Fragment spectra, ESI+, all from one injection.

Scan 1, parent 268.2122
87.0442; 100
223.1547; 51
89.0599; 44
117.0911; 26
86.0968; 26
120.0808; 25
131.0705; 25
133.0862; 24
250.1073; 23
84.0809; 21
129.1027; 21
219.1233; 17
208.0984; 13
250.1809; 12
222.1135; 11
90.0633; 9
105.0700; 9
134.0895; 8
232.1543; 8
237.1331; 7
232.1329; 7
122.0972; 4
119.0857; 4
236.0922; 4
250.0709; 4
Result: Ion formula C12H30NO5+; adduct and structure open. Confidence 0.91. tR 212 s.

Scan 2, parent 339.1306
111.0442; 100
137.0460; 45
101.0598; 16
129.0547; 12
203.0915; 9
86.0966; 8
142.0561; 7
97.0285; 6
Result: C14H19N4O6+; most likely C14H18N4O6 as [M+H]+. No structure assigned. Confidence 0.93. tR 216 s.

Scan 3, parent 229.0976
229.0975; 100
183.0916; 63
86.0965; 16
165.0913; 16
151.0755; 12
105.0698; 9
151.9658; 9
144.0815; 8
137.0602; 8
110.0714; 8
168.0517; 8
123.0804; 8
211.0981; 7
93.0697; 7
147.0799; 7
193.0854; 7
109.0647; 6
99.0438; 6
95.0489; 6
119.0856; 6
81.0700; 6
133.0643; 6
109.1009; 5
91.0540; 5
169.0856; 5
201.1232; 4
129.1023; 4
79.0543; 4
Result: Fragment formulas: 183.0916 C12H11N2+, 151.0755 C9H11O2+, 105.0698 C8H9+. Tentative composition C13H13N2O2+. Confidence 0.64. tR 218 s.

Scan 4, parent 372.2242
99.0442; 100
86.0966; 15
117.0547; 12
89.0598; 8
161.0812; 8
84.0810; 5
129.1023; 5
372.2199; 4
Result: C15H34NO9+; most likely C15H30O9 as [M+NH4]+. No structure assigned. Likely class: Carboxylic acids and derivatives. Confidence 0.94. tR 220 s.
Ranked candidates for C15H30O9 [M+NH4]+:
- O=C(O)CCOCCOCCOCCOCCOCCOCCO, p=21%
- O=C(CCOCCOCCO)OCCOCCOCCOCCO (in silico), p=5%
- O=C(CCOCCOCCOCCO)OCCOCCOCCO (in silico), p=3%
- O=C(CCOCCOCCOCCOCCO)OCCOCCO (in silico), p=3%
- not listed, p=68%

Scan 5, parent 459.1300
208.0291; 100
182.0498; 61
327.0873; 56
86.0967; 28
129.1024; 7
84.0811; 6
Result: C16H23N6O8S+; most likely C16H22N6O8S as [M+H]+. No structure assigned. Likely class: Purine nucleosides. Confidence 0.91. tR 221 s.
Ranked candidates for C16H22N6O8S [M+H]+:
- CSc1nc(NC(=O)NC(C(=O)O)C(C)O)c2ncn(C3OC(CO)C(O)C3O)c2n1, p=44%
- CSc1nc(N(C(N)=O)C(C(=O)O)C(C)O)c2ncn(C3OC(CO)C(O)C3O)c2n1, p=4%
- not listed, p=52%

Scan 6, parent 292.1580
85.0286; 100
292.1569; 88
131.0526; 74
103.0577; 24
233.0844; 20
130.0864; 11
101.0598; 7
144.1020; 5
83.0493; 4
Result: C13H26NO4S+; most likely C13H26NO4S as [M]+. No structure assigned. Likely class: Fatty Acyls. Confidence 0.96. tR 228 s.
Ranked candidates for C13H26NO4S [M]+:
- CSCCCCC(=O)OC(CC(=O)O)C[N+](C)(C)C (in silico), p=22%
- not listed, p=78%

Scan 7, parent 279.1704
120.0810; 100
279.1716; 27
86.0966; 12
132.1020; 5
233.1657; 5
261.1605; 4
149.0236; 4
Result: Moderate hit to H-Phe-Leu-OH, c1cccc(CC(N)C(=O)NC(CC(C)C)C(=O)O)c1; C15H22N2O3 as [M+H]+. The formula is firmer than the structure. Alternative with the same formula: Phenylalanylisoleucine (CCC(C)C(NC(=O)C(N)Cc1ccccc1)C(=O)O). Class: Organic acids and derivatives / Carboxylic acids and derivatives. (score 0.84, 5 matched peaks). tR 229 s.

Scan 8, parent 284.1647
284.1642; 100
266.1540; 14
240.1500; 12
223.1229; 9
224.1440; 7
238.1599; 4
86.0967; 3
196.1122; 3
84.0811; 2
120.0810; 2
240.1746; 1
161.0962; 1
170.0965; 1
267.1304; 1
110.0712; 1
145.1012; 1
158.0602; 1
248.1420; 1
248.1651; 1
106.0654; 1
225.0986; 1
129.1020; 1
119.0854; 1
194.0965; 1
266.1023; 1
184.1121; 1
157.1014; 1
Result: Ion formula C18H22NO2+; adduct and structure open. Confidence 0.99. tR 229 s.

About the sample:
Source given for the study: environmental samples
MS platform: Q Exactive
Preparation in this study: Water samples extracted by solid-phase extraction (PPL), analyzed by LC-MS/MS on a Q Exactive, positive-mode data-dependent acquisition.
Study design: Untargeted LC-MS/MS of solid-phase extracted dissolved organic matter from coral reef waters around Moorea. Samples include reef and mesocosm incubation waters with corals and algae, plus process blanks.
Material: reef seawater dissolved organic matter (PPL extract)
Setting: coral reef, Moorea
Extract: solid-phase extraction (PPL)
Data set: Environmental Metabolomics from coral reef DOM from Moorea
